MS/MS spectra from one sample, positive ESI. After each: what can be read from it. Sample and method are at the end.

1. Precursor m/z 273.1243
{"peaks": [[273.124, 347, "C15H17N2O3+ (precursor)"], [245.129, 50, "C14H17N2O2+ (loss of CO)"], [189.066, 85, "C10H9N2O2+ (loss of C5H8O)"], [175.087, 103, "C10H11N2O+ (loss of C5H6O2)"], [157.077, 45, "C10H9N2+"], [156.102, 55], [148.040, 152, "C8H6NO2+"], [144.045, 999, "C9H6NO+"], [130.066, 20], [129.996, 215], [128.107, 38], [126.092, 78, "C7H12NO+"], [120.045, 958, "C7H6NO+"], [118.066, 35], [116.986, 36], [111.986, 49], [99.081, 50, "C6H11O+"], [98.976, 53]]}
Best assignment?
Ion C15H17N2O3+, likely [M+H]+ of C15H16N2O3; structure open. (p = 0.83). Eluted at 735 s.

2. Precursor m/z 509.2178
{"peaks": [[509.220, 391, "C24H34ClN4O6+ (precursor)"], [426.146, 227, "C22H23ClN4O3+•"], [425.162, 999, "C21H28ClNO6+•"], [397.167, 420, "C20H28ClNO5+•"], [365.910, 62], [363.146, 67], [335.151, 796], [268.073, 723, "C14H10N3O3+"], [267.113, 412, "C16H15N2O2+"], [267.089, 397, "C14H11N4O2+"], [250.061, 56], [229.156, 60, "C11H21N2O3+"], [181.187, 66], [147.077, 454, "C5H11N2O3+"], [130.050, 117, "C5H8NO3+"], [121.086, 64, "C5H13O3+"], [116.071, 61, "C5H10NO2+"], [70.066, 551, "C4H8N+"], [54.078, 47]]}
What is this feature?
Belnacasan, CCOC1OC(=O)CC1NC(=O)C1CCCN1C(=O)C(NC(=O)c1ccc(N)c(Cl)c1)C(C)(C)C or a close isomer (C24H33ClN4O6, [M+H]+). Likely class: Carboxylic acids and derivatives. (p = 0.91). Eluted at 740 s.
Candidates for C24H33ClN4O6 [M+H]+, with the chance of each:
Belnacasan, CCOC1OC(=O)CC1NC(=O)C1CCCN1C(=O)C(NC(=O)c1ccc(N)c(Cl)c1)C(C)(C)C, p=91%
other, p=9%

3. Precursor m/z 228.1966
{"peaks": [[228.197, 254, "C13H26NO2+ (precursor)"], [211.170, 151, "C13H23O2+ (loss of NH3)"], [193.160, 305, "C13H21O+ (loss of H2O + NH3)"], [175.149, 595, "C13H19+ (loss of 2 H2O + NH3)"], [168.175, 92, "C11H22N+ (loss of C2H4O2)"], [151.149, 156, "C11H19+ (loss of C2H7NO2)"], [147.117, 120, "C11H15+ (loss of C2H11NO2)"], [137.097, 87], [133.102, 190, "C10H13+ (loss of C3H13NO2)"], [119.086, 139, "C9H11+"], [111.081, 116, "C7H11O+"], [109.102, 580, "C8H13+"], [97.102, 367, "C7H13+"], [95.086, 999, "C7H11+"], [93.071, 138, "C7H9+"], [85.066, 56, "C5H9O+"], [83.086, 430, "C6H11+"], [81.071, 375, "C6H9+"], [70.066, 95, "C4H8N+"], [69.071, 202, "C5H9+"], [67.055, 340, "C5H7+"], [55.055, 230, "C4H7+"]]}
What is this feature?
Ion formula C13H26NO2+; adduct and structure open. (p = 1.00). Eluted at 740 s.

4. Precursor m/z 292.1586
{"peaks": [[292.159, 67, "C13H26NO4S+ (precursor)"], [275.132, 275, "C13H23O4S+ (loss of NH3)"], [171.139, 160, "C10H19O2+"], [153.128, 999, "C10H17O+"], [143.090, 168, "C8H15S+"], [135.117, 703, "C10H15+"], [111.118, 82, "C8H15+"], [111.081, 73, "C7H11O+"], [109.102, 95, "C8H13+"], [107.086, 160, "C8H11+"], [105.001, 29], [97.066, 225, "C6H9O+"], [95.086, 142, "C7H11+"], [93.071, 110, "C7H9+"], [83.086, 117, "C6H11+"], [83.050, 28], [81.071, 114, "C6H9+"], [79.055, 54, "C6H7+"], [71.050, 56, "C4H7O+"], [69.071, 387, "C5H9+"], [57.071, 48, "C4H9+"], [55.019, 64, "C3H3O+"]]}
Identity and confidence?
Ion formula C13H26NO4S+; adduct and structure open. (p = 0.99). Eluted at 742 s.

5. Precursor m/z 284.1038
{"peaks": [[284.104, 601, "C15H14N3O3+ (precursor)"], [238.098, 999, "C14H12N3O+ (loss of CH2O2)"], [213.067, 558, "C12H9N2O2+ (loss of C3H5NO)"], [185.072, 708, "C11H9N2O+ (loss of C4H5NO2)"], [167.061, 42, "C11H7N2+"], [130.065, 26]]}
Identity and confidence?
Ion C15H14N3O3+, likely [M+H]+ of C15H13N3O3; structure open. (p = 1.00). Eluted at 743 s.
Candidates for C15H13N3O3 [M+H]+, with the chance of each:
2-(9H-pyrido[3,4-b]indole-3-carbonylamino)propanoic acid, CC(NC(=O)c1cc2c(cn1)[nH]c1ccccc12)C(=O)O, p=29%
CC(NC(=O)c1nccc2c1[nH]c1ccccc12)C(=O)O (in silico), p=15%
other, p=56%

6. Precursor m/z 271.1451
{"peaks": [[271.145, 826, "C16H19N2O2+ (precursor)"], [257.057, 34], [253.134, 999, "C16H17N2O+ (loss of H2O)"], [211.087, 54, "C13H11N2O+ (loss of C3H8O)"], [198.080, 65], [197.072, 435, "C12H9N2O+ (loss of C4H10O)"], [170.097, 34], [142.066, 113, "C10H8N+"], [130.066, 42, "C9H8N+"], [108.082, 152, "C7H10N+"]]}
What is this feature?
Ion C16H19N2O2+, likely [M+H]+ of C16H18N2O2; structure open. (p = 0.90). Eluted at 743 s.

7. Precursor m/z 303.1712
{"peaks": [[257.129, 21], [221.118, 44, "C13H17O3+ (loss of C4H6N2)"], [205.098, 103, "C11H13N2O2+ (loss of C6H10O)"], [188.071, 429, "C11H10NO2+"], [179.107, 357, "C11H15O2+"], [161.097, 46, "C11H13O+"], [159.092, 123, "C10H11N2+"], [146.061, 50, "C9H8NO+"], [144.045, 999, "C9H6NO+"]]}
What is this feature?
Ion C17H23N2O3+, likely [M+H]+ of C17H22N2O3; structure open. (p = 0.97). Eluted at 744 s.
Candidates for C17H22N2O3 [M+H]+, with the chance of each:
CC(C)C(C)C(=O)NC(Cc1c[nH]c2ccccc12)C(=O)O, p=24%
2-(hexanoylamino)-3-(1H-indol-3-yl)propanoic acid, CCCCCC(=O)NC(Cc1c[nH]c2ccccc12)C(=O)O (in silico), p=5%
3-(1H-indol-3-yl)-2-(3-methylpentanoylamino)propanoic acid, CCC(C)CC(=O)NC(Cc1c[nH]c2ccccc12)C(=O)O, p=4%
other, p=67%

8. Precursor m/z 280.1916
{"peaks": [[280.191, 999, "C16H26NO3+ (precursor)"], [263.165, 916, "C16H23O3+ (loss of NH3)"], [262.180, 68, "C16H24NO2+ (loss of H2O)"], [251.165, 26], [235.170, 144, "C15H23O2+ (loss of CH3NO)"], [169.123, 53, "C10H17O2+"], [154.087, 342, "C8H12NO2+"], [138.055, 76, "C7H8NO2+"], [109.065, 18], [95.050, 20], [70.066, 139, "C4H8N+"], [57.071, 63, "C4H9+"]]}
What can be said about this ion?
Ion formula C16H26NO3+; adduct and structure open. (p = 1.00). Eluted at 750 s.

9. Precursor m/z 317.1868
{"peaks": [[271.181, 55, "C17H23N2O+ (loss of CH2O2)"], [205.098, 330, "C11H13N2O2+"], [188.071, 999, "C11H10NO2+"], [159.092, 366, "C10H11N2+"], [146.060, 181, "C9H8NO+"], [144.081, 47, "C10H10N+"], [130.065, 59, "C9H8N+"], [98.976, 46], [95.086, 118, "C7H11+"]]}
Annotation?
Ion C18H25N2O3+, likely [M+H]+ of C18H24N2O3; structure open. (p = 0.99). Eluted at 752 s.

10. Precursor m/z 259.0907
{"peaks": [[259.091, 999, "C14H15N2OS+ (precursor)"], [229.002, 18], [227.039, 13], [227.023, 18], [211.087, 356, "C13H11N2O+ (loss of CH4S)"], [198.079, 43, "C12H10N2O+•"], [184.077, 13], [183.092, 37, "C12H11N2+ (loss of C2H4OS)"], [158.061, 39, "C10H8NO+"], [157.076, 155, "C10H9N2+"], [156.081, 337, "C11H10N+"], [153.066, 36], [146.061, 21, "C9H8NO+"], [130.066, 88, "C9H8N+"], [129.070, 31, "C10H9+"], [125.071, 19, "C6H9N2O+"], [120.082, 14], [120.045, 105, "C7H6NO+"], [107.050, 19, "C7H7O+"], [98.976, 38], [75.027, 56, "C3H7S+"], [61.011, 14]]}
What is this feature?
Ion C14H15N2OS+, likely [M+H]+ of C14H14N2OS; structure open. (p = 0.83). Eluted at 757 s.
Candidates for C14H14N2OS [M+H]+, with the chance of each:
5-(1H-indol-3-yl)-2-(2-methylsulfanylethyl)-1,3-oxazole, CSCCc1ncc(-c2c[nH]c3ccccc23)o1, p=31%
CSc1ccccc1C=Cc1n[nH]c(=O)cc1C, p=5%
S-[3-[2-(1H-pyrazol-5-yl)phenyl]prop-2-enyl] ethanethioate, CC(=O)SCC=Cc1ccccc1-c1ccn[nH]1, p=3%
other, p=61%

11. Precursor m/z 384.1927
{"peaks": [[384.193, 160, "C21H26N3O4+ (precursor)"], [331.801, 31], [329.254, 35], [283.108, 45, "C16H15N2O3+"], [257.129, 332, "C15H17N2O2+"], [255.138, 42, "C17H19O2+"], [206.870, 24], [198.119, 29], [174.056, 376, "C10H8NO2+"], [173.072, 97, "C10H9N2O+"], [155.112, 28], [155.083, 27], [146.060, 267, "C9H8NO+"], [132.045, 352, "C8H6NO+"], [128.071, 999, "C6H10NO2+"], [126.092, 38], [124.077, 105, "C7H10NO+"], [82.066, 136, "C5H8N+"], [70.066, 52, "C4H8N+"]]}
Identity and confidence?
Ion C21H26N3O4+, likely [M+H]+ of C21H25N3O4; structure open. (p = 0.76). Eluted at 761 s.

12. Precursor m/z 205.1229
{"peaks": [[205.123, 999, "C13H17O2+ (precursor)"], [188.071, 119], [187.112, 210, "C13H15O+ (loss of H2O)"], [187.025, 38], [177.128, 313, "C12H17O+ (loss of CO)"], [177.092, 373, "C11H13O2+ (loss of C2H4)"], [163.028, 18], [159.081, 679, "C11H11O+ (loss of C2H6O)"], [159.030, 38], [149.097, 290, "C10H13O+ (loss of C3H4O)"], [149.024, 48], [146.061, 80], [144.081, 20], [144.057, 24], [141.070, 39, "C11H9+ (loss of C2H8O2)"], [135.081, 232, "C9H11O+ (loss of C4H6O)"], [131.086, 164, "C10H11+ (loss of C3H6O2)"], [121.065, 98, "C8H9O+ (loss of C5H8O)"], [116.986, 17], [107.050, 184, "C7H7O+ (loss of C6H10O)"], [104.983, 15], [98.976, 24]]}
Best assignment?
Ion formula C13H17O2+; adduct and structure open. (p = 0.99). Eluted at 763 s.

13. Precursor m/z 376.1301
{"peaks": [[376.131, 648, "C21H18N3O4+ (precursor)"], [330.125, 999, "C20H16N3O2+ (loss of CH2O2)"], [312.112, 73], [302.187, 268], [293.186, 113], [292.202, 91], [239.874, 59], [229.156, 123], [213.067, 377, "C12H9N2O2+"], [209.130, 65], [185.072, 534, "C11H9N2O+"], [162.023, 75], [114.903, 51], [97.054, 62], [70.066, 131, "C4H8N+"], [57.071, 95, "C4H9+"]]}
Best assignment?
Ion C21H18N3O4+, likely [M+H]+ of C21H17N3O4; structure open. (p = 0.94). Eluted at 766 s.
Candidates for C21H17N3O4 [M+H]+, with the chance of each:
O=C(NC(Cc1ccc(O)cc1)C(=O)O)c1nccc2c1[nH]c1ccccc12 (in silico), p=16%
O=C(NC(Cc1ccc(O)cc1)C(=O)O)c1cc2c(cn1)[nH]c1ccccc12, p=11%
other, p=73%

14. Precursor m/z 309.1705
{"peaks": [[309.170, 999, "C17H25O5+ (precursor)"], [291.160, 50, "C17H23O4+ (loss of H2O)"], [263.164, 15], [263.085, 15], [245.107, 53], [231.138, 16, "C15H19O2+ (loss of C2H6O3)"], [227.096, 92], [209.154, 61, "C13H21O2+"], [207.102, 67, "C12H15O3+"], [191.144, 23, "C13H19O+"], [163.149, 17, "C12H19+"], [153.128, 23, "C10H17O+"], [153.092, 40, "C9H13O2+"], [138.968, 38], [121.102, 50, "C9H13+"], [111.081, 19, "C7H11O+"], [107.086, 19, "C8H11+"], [101.024, 136, "C4H5O3+"], [95.086, 20, "C7H11+"], [69.071, 17, "C5H9+"], [57.071, 188, "C4H9+"], [56.966, 20]]}
Best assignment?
Ion formula C17H25O5+; adduct and structure open. (p = 0.96). Eluted at 768 s.

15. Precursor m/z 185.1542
{"peaks": [[185.154, 83, "C11H21O2+ (precursor)"], [153.128, 752, "C10H17O+ (loss of CH4O)"], [135.117, 691, "C10H15+ (loss of CH6O2)"], [125.133, 59, "C9H17+ (loss of C2H4O2)"], [111.117, 194, "C8H15+ (loss of C3H6O2)"], [111.081, 107, "C7H11O+ (loss of C4H10O)"], [109.102, 143, "C8H13+ (loss of C3H8O2)"], [107.086, 266, "C8H11+ (loss of C3H10O2)"], [97.066, 302, "C6H9O+ (loss of C5H12O)"], [95.086, 257, "C7H11+ (loss of C4H10O2)"], [93.071, 265, "C7H9+ (loss of C4H12O2)"], [87.045, 80, "C4H7O2+ (loss of C7H14)"], [83.086, 263, "C6H11+"], [83.050, 87, "C5H7O+"], [81.071, 162, "C6H9+"], [79.055, 105, "C6H7+"], [71.050, 101, "C4H7O+"], [69.071, 999, "C5H9+"], [67.055, 92, "C5H7+"], [57.071, 135, "C4H9+"], [57.034, 79, "C3H5O+"], [55.055, 147, "C4H7+"]]}
What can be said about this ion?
Ion formula C11H21O2+; adduct and structure open. (p = 1.00). Eluted at 769 s.

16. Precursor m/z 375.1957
{"peaks": [[375.196, 58, "C17H31N2O5S+ (precursor)"], [358.169, 127, "C17H28NO5S+ (loss of NH3)"], [282.153, 52, "C15H24NO2S+ (loss of C2H7NO3)"], [255.142, 93, "C14H23O2S+"], [195.121, 46, "C12H19S+"], [179.143, 391, "C12H19O+"], [162.022, 999, "C5H8NO3S+"], [161.133, 383, "C12H17+"], [144.012, 244, "C5H6NO2S+"], [137.133, 517, "C10H17+"], [135.117, 100, "C10H15+"], [121.102, 60, "C9H13+"], [119.086, 147, "C9H11+"], [116.017, 240, "C4H6NOS+"], [109.102, 47, "C8H13+"], [107.086, 56, "C8H11+"], [105.071, 46, "C8H9+"], [95.086, 327, "C7H11+"], [95.050, 54, "C6H7O+"], [93.071, 45, "C7H9+"], [81.071, 348, "C6H9+"], [67.055, 57, "C5H7+"]]}
Identity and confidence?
Best ion formula, uncertain: C17H31N2O5S+. (p = 0.62). Eluted at 771 s.

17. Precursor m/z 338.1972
{"peaks": [[338.197, 999, "C18H28NO5+ (precursor)"], [294.207, 49, "C17H28NO3+ (loss of CO2)"], [292.191, 536, "C17H26NO3+ (loss of CH2O2)"], [276.197, 453, "C17H26NO2+ (loss of CH2O3)"], [274.180, 45, "C17H24NO2+ (loss of CH2O2 + H2O)"], [270.735, 34], [266.003, 41], [249.149, 660, "C15H21O3+ (loss of C3H7NO2)"], [247.170, 61, "C16H23O2+ (loss of C2H5NO3)"], [237.149, 156, "C14H21O3+"], [223.135, 35, "C13H19O3+"], [207.157, 34], [168.103, 68, "C9H14NO2+"], [166.086, 42, "C9H12NO2+"], [152.071, 213, "C8H10NO2+"], [132.107, 37], [130.986, 37], [126.092, 43, "C7H12NO+"], [109.066, 37, "C7H9O+"], [91.011, 33], [57.071, 42, "C4H9+"], [56.050, 190, "C3H6N+"]]}
Annotation?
Ion C18H28NO5+, likely [M+H]+ of C18H27NO5; structure open. (p = 0.78). Eluted at 779 s.

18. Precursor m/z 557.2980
{"peaks": [[381.228, 20], [360.192, 250, "C19H26N3O4+"], [341.235, 20], [296.019, 21], [295.166, 73, "C15H23N2O4+"], [263.140, 228, "C14H19N2O3+"], [202.867, 20], [199.005, 22], [170.118, 21], [126.056, 34], [70.066, 999, "C4H8N+"]]}
Identity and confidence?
Ion C29H41N4O7+, likely [M+H]+ of C29H40N4O7; structure open. (p = 0.97). Eluted at 783 s.

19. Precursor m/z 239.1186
{"peaks": [[239.118, 999, "C15H15N2O+ (precursor)"], [227.023, 18], [225.068, 27], [225.043, 32], [224.095, 17], [222.092, 28, "C15H12NO+ (loss of NH3)"], [211.123, 46, "C14H15N2+ (loss of CO)"], [207.056, 35], [197.108, 375, "C13H13N2+ (loss of C2H2O)"], [196.113, 58, "C14H14N+ (loss of HNCO)"], [196.100, 19], [194.097, 71, "C14H12N+ (loss of CH3NO)"], [184.113, 25, "C13H14N+ (loss of C2HNO)"], [182.084, 36], [181.089, 28], [168.081, 18, "C12H10N+ (loss of C3H5NO)"], [142.066, 146, "C10H8N+ (loss of C5H7NO)"], [130.066, 18, "C9H8N+"], [94.066, 16, "C6H8N+"], [94.029, 20, "C5H4NO+"], [69.071, 15, "C5H9+"], [55.055, 27, "C4H7+"]]}
What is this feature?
Ion formula C15H15N2O+; adduct and structure open. Likely class: Indoles and derivatives. (p = 1.00). Eluted at 786 s.

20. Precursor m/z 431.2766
{"peaks": [[284.222, 116, "C16H30NO3+"], [256.228, 383, "C15H30NO2+"], [148.061, 87, "C5H10NO4+"], [86.097, 999, "C5H12N+"]]}
What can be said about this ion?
Ion C21H39N2O7+, likely [M+H]+ of C21H38N2O7; structure open. (p = 0.99). Eluted at 787 s.

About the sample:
Sample origin: Pseudomonas plecoglossicida
MS platform: Q Exactive
Preparation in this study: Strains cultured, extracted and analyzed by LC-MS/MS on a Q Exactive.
Study design: Soil bacterial isolates from a citizen-science antibiotic discovery project were grown and extracted for LC-MS/MS. The dataset was used to mine non-ribosomal peptides by matching spectra to genomes. Runs are one per strain plus blanks or controls, with no treatment groups.
Sample: strain: YNA158
Data set: Tiny Earth JGI strains Batch 1
